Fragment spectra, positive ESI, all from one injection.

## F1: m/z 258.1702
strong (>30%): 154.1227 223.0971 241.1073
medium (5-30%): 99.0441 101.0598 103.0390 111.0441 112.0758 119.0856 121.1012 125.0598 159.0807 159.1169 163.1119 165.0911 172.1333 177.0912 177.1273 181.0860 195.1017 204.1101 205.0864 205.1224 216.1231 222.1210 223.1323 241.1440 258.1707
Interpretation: The ion is C13H24NO4+. (p = 0.99). It comes off at 4.5 min.
Fragment ions: 99.0441 C5H7O2+; 101.0598 C5H9O2+; 103.0390 C4H7O3+; 111.0441 C6H7O2+; 119.0856 C9H11+; 125.0598 C7H9O2+; 154.1227 C9H16NO+; 159.0807 C11H11O+ (loss of C2H13NO3); 159.1169 C12H15+ (loss of CH9NO4); 163.1119 C11H15O+ (loss of C2H9NO3); 165.0911 C10H13O2+ (loss of C3H11NO2); 172.1333 C9H18NO2+ (loss of C4H6O2); 177.0912 C11H13O2+ (loss of C2H11NO2); 177.1273 C12H17O+ (loss of CH7NO3); 181.0860 C10H13O3+ (loss of C3H11NO); 195.1017 C11H15O3+ (loss of C2H9NO); 205.1224 C13H17O2+ (loss of 2 H2O + NH3); 216.1231 C10H18NO4+ (loss of C3H6); 223.1323 C13H19O3+ (loss of H2O + NH3); 241.1440 C13H21O4+ (loss of NH3); 258.1707 C13H24NO4+ (precursor)

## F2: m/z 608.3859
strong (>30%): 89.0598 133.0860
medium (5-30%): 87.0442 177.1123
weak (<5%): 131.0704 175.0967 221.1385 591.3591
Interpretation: Formula C26H54O14, ion [M+NH4]+. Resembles HO-PEG13-OH (O(CCO)CCOCCOCCOCCOCCOCCOCCOCCOCCOCCOCCOCCO) but not peak for peak; possibly an isomer. It comes off at 4.6 min.
Fragment ions: 87.0442 C4H7O2+; 89.0598 C4H9O2+; 177.1123 C8H17O4+; 221.1385 C10H21O5+

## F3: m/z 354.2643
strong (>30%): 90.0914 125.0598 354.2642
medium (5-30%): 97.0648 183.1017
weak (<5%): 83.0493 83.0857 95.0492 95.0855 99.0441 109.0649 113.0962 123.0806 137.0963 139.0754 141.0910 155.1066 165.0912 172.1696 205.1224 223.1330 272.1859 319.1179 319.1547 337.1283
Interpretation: The ion is C20H36NO4+. (p = 0.99). It comes off at 4.6 min.
Fragment ions: 83.0493 C5H7O+; 90.0914 C4H12NO+; 95.0855 C7H11+; 97.0648 C6H9O+; 125.0598 C7H9O2+; 139.0754 C8H11O2+; 165.0912 C10H13O2+; 172.1696 C10H22NO+; 183.1017 C10H15O3+; 272.1859 C14H26NO4+ (loss of C6H10); 354.2642 C20H36NO4+ (precursor)

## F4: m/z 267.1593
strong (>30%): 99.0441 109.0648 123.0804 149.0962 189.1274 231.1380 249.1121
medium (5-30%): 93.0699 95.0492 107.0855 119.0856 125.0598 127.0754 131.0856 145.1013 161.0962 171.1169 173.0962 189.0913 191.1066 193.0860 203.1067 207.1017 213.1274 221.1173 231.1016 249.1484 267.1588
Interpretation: The ion is C15H23O4+. (p = 1.00). It comes off at 4.6 min.
Fragment ions: 93.0699 C7H9+; 95.0492 C6H7O+; 99.0441 C5H7O2+; 107.0855 C8H11+; 109.0648 C7H9O+; 119.0856 C9H11+; 125.0598 C7H9O2+; 127.0754 C7H11O2+; 131.0856 C10H11+; 145.1013 C11H13+; 161.0962 C11H13O+; 171.1169 C13H15+ (loss of C2H8O4); 173.0962 C12H13O+ (loss of C3H10O3); 189.0913 C12H13O2+ (loss of C3H10O2); 189.1274 C13H17O+ (loss of C2H6O3); 191.1066 C12H15O2+ (loss of C3H8O2); 193.0860 C11H13O3+ (loss of C4H10O); 203.1067 C13H15O2+ (loss of C2H8O2); 207.1017 C12H15O3+ (loss of C3H8O); 213.1274 C15H17O+ (loss of 3 H2O); 221.1173 C13H17O3+ (loss of C2H6O); 231.1380 C15H19O2+ (loss of 2 H2O); 249.1484 C15H21O3+ (loss of H2O); 267.1588 C15H23O4+ (precursor)

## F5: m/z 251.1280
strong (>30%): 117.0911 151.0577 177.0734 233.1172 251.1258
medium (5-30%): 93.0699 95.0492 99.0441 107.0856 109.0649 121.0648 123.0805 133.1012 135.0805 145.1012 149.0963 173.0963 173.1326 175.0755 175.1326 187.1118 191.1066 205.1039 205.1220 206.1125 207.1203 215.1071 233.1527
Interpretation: The ion is C14H19O4+. (p = 1.00). It comes off at 4.6 min.
Fragment ions: 93.0699 C7H9+; 95.0492 C6H7O+; 99.0441 C5H7O2+; 107.0856 C8H11+; 109.0649 C7H9O+; 117.0911 C6H13O2+; 121.0648 C8H9O+; 145.1012 C11H13+; 173.0963 C12H13O+ (loss of C2H6O3); 173.1326 C13H17+ (loss of CH2O4); 175.0755 C11H11O2+ (loss of C3H8O2); 187.1118 C13H15O+ (loss of CH2O2 + H2O); 191.1066 C12H15O2+ (loss of C2H4O2); 205.1220 C13H17O2+ (loss of CH2O2); 215.1071 C14H15O2+ (loss of 2 H2O); 233.1172 C14H17O3+ (loss of H2O); 251.1258 C14H19O4+ (precursor)

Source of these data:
Source given for the study: environmental samples
MS platform: Q Exactive
Study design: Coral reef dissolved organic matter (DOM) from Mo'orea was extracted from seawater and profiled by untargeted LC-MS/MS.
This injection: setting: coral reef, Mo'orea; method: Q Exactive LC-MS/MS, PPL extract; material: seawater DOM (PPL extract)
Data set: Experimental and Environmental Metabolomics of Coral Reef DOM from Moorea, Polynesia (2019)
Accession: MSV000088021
